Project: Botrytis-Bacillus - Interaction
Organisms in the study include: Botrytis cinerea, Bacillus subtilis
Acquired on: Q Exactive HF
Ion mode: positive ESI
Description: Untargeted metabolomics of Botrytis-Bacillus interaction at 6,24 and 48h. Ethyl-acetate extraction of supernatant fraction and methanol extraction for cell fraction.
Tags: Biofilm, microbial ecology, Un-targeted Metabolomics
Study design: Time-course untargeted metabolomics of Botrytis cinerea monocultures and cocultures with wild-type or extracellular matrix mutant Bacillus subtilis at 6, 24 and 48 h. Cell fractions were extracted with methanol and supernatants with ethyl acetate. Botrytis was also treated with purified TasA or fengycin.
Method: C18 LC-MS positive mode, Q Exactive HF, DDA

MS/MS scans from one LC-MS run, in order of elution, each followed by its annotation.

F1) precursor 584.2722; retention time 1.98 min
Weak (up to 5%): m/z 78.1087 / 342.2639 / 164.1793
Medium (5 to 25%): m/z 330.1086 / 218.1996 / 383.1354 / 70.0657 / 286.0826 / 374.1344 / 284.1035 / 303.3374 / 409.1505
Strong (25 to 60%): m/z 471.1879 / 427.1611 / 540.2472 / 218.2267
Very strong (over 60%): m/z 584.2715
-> Ion C24H43N5NaO8S+, likely [M+Na]+ of C24H43N5O8S; structure open.
Peak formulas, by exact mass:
- 584.2715 = precursor
- 540.2472 = C22H39N5NaO7S+ loss of C2H4O
- 471.1879 = C18H32N4NaO7S+
- 383.1354 = C14H24N4NaO5S+
- 374.1344 = C10H24N5O8S+
- 330.1086 = C8H20N5O7S+
- 70.0657 = C4H8N+

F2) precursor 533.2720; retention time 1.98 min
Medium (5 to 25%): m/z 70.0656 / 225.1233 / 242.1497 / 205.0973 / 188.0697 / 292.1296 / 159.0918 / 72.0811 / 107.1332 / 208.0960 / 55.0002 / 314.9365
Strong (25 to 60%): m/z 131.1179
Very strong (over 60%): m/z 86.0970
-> Ion C25H37N6O7+, likely [M+H]+ of C25H36N6O7; structure open. Class: Polypeptides.
Ranked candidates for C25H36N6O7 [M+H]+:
- CC(C)CC(N)C(=O)NC(CCC(N)=O)C(=O)NC(CO)C(=O)NC(Cc1c[nH]c2ccccc12)C(=O)O (in silico) (13%)
- other (87%)
Peak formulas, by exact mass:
- 292.1296 = C14H18N3O4+
- 242.1497 = C11H20N3O3+
- 225.1233 = C11H17N2O3+
- 205.0973 = C11H13N2O2+
- 188.0697 = C9H8N4O+•
- 159.0918 = C10H11N2+
- 131.1179 = C6H15N2O+
- 86.0970 = C5H12N+
- 72.0811 = C4H10N+
- 70.0656 = C4H8N+

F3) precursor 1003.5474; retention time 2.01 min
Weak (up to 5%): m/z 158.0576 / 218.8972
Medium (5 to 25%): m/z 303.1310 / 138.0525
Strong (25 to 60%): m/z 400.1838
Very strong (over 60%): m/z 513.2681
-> The ion is C50H76N8NaO12+.
Peak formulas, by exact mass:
- 158.0576 = C8H9NNaO+
